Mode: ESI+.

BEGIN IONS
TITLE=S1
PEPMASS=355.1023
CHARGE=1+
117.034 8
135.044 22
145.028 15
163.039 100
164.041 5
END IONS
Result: Level 2: Chlorogenic Acid | C16H18O9 | [M+H]+ | O=C(C=Cc1ccc(O)c(O)c1)OC1CC(O)(C(=O)O)CC(O)C1O Alternative with the same formula: Cryptochlorogenic acid (O=C(C=Cc1ccc(O)c(O)c1)OC1C(O)CC(O)(C(=O)O)CC1O). Elutes at 2.6 min.

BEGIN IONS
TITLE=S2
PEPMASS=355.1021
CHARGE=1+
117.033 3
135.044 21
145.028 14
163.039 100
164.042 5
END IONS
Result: Putatively Chlorogenic Acid (C16H18O9, [M+H]+): c1cc(O)c(O)cc1C=CC(=O)OC1CC(O)(C(=O)O)CC(O)C1O Ambiguous: Cryptochlorogenic acid (O=C(C=Cc1ccc(O)c(O)c1)OC1C(O)CC(O)(C(=O)O)CC1O) fits too. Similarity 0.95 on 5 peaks. Elutes at 2.6 min.

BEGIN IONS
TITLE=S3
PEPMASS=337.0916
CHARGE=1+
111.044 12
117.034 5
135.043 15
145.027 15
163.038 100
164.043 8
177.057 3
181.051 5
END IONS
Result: Likely formula C16H16O8 ([M+H]+, ion C16H17O8+). Elutes at 2.7 min.
Structure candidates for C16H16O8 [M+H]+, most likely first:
  Dactylifric acid, O=C(C=Cc1ccc(O)c(O)c1)OC1C=C(C(=O)O)CC(O)C1O (0.14)
  3-Caffeoylquinic acid lactone, O=C(C=Cc1ccc(O)c(O)c1)OC1CC2(O)CC(OC2=O)C1O (0.09)
  4-o-caffeoylshikimic acid, O=C(C=Cc1ccc(O)c(O)c1)OC1C(O)C=C(C(=O)O)CC1O (0.07)
  O=C(C=Cc1ccc(O)c(O)c1)OC12CC(O)C(O)C(C1)OC2=O (0.05)
  not listed (0.65)

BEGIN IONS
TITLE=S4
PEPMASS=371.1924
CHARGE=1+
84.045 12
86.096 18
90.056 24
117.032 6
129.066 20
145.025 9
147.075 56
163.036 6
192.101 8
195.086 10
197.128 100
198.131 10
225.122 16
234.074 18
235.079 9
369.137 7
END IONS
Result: Likely formula C16H26N4O6 ([M+H]+, ion C16H27N4O6+). Elutes at 2.8 min.
Structure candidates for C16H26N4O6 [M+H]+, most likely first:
  CCC(C)C(NC(=O)C1CCC(=O)N1)C(=O)NCC(=O)NC(C)C(=O)O (in silico) (0.13)
  CC(C)CC(NC(=O)C1CCC(=O)N1)C(=O)NCC(=O)NC(C)C(=O)O (in silico) (0.03)
  not listed (0.84)

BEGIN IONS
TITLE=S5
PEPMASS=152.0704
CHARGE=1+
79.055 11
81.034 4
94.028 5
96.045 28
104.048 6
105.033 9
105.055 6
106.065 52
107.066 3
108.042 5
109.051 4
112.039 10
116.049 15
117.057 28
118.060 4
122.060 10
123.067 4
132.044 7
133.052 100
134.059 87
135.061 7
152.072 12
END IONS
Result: Likely formula C8H9NO2 ([M+H]+, ion C8H10NO2+). Elutes at 2.9 min.
Structure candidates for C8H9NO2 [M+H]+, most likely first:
  2-(3-hydroxyprop-1-enyl)pyridin-3-ol, OCC=Cc1ncccc1O (0.04)
  1-(3-hydroxy-2-pyridinyl)propan-1-one, CCC(=O)c1ncccc1O (0.04)
  6-(3-hydroxyprop-1-enyl)pyridin-3-ol, OCC=Cc1ccc(O)cn1 (0.04)
  not listed (0.88)

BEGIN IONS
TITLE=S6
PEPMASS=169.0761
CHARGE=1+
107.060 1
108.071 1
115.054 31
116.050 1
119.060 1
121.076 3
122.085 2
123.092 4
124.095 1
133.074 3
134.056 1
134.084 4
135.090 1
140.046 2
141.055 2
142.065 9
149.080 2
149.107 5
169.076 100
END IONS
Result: Likely formula C11H8N2 ([M+H]+, ion C11H9N2+). Elutes at 3.0 min.
Structure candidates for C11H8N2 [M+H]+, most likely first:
  Norharman, c1ccc2c(c1)[nH]c1cnccc12 (0.07)
  Carboline, c1ccc2c(c1)[nH]c1ncccc12 (0.05)
  not listed (0.88)

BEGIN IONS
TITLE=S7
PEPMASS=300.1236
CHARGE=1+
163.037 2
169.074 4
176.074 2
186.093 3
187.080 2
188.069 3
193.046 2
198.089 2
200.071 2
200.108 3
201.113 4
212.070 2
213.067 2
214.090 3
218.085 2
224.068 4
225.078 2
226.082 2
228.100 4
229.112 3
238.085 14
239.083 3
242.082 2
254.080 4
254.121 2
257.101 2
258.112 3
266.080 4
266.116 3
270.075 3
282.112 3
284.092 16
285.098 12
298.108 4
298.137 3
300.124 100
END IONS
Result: Composition C17H18NO4+; not identified further. Elutes at 3.1 min.
Structure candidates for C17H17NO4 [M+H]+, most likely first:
  1-pyridin-4-yl-3-(3,4,5-trimethoxyphenyl)prop-2-en-1-one, COc1cc(C=CC(=O)c2ccncc2)cc(OC)c1OC (0.14)
  3-pyridin-4-yl-1-(3,4,5-trimethoxyphenyl)prop-2-en-1-one, COc1cc(C(=O)C=Cc2ccncc2)cc(OC)c1OC (0.05)
  not listed (0.81)

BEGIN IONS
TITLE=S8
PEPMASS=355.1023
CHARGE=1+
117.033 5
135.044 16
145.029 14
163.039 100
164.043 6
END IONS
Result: C16H18O9, seen as [M+H]+. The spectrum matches Chlorogenic Acid, c1(C=CC(=O)OC2CC(O)(C(=O)O)CC(O)C2O)ccc(O)c(O)c1 (MSI level 2). The spectrum does not separate it from Cryptochlorogenic acid (O=C(C=Cc1ccc(O)c(O)c1)OC1C(O)CC(O)(C(=O)O)CC1O). Elutes at 3.1 min.

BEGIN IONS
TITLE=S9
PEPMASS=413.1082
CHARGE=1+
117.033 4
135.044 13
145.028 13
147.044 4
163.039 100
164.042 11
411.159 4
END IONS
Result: Likely formula C18H20O11 ([M+H]+, ion C18H21O11+). Elutes at 3.3 min.

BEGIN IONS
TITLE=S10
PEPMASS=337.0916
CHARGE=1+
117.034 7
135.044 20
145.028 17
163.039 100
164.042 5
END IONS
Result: Likely formula C16H16O8 ([M+H]+, ion C16H17O8+). Elutes at 3.3 min.
Structure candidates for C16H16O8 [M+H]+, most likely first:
  Dactylifric acid, O=C(C=Cc1ccc(O)c(O)c1)OC1C=C(C(=O)O)CC(O)C1O (0.14)
  3-Caffeoylquinic acid lactone, O=C(C=Cc1ccc(O)c(O)c1)OC1CC2(O)CC(OC2=O)C1O (0.09)
  4-o-caffeoylshikimic acid, O=C(C=Cc1ccc(O)c(O)c1)OC1C(O)C=C(C(=O)O)CC1O (0.07)
  O=C(C=Cc1ccc(O)c(O)c1)OC12CC(O)C(O)C(C1)OC2=O (0.05)
  not listed (0.65)

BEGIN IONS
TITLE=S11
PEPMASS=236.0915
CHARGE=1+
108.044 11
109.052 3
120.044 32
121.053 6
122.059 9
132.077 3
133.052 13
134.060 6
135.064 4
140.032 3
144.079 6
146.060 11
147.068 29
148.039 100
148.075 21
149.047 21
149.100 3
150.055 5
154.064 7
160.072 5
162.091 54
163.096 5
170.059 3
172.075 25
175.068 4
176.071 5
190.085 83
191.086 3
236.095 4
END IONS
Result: Likely formula C12H13NO4 ([M+H]+, ion C12H14NO4+). Elutes at 3.3 min.

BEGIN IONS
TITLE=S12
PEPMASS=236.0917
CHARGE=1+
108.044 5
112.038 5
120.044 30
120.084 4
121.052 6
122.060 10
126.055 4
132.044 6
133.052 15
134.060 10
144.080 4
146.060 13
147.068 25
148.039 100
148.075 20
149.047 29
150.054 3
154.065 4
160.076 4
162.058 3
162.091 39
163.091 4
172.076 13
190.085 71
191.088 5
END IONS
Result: Likely formula C12H13NO4 ([M+H]+, ion C12H14NO4+). Elutes at 3.3 min.

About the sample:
Source given for the study: food metagenome
Mass spectrometer: maXis
Study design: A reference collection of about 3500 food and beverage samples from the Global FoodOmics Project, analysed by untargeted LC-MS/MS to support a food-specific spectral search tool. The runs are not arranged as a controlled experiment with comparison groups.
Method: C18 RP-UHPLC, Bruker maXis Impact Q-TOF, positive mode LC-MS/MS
Extract: ethanol
Material: food and beverage
Data set: Global Foodomics dataset 3500
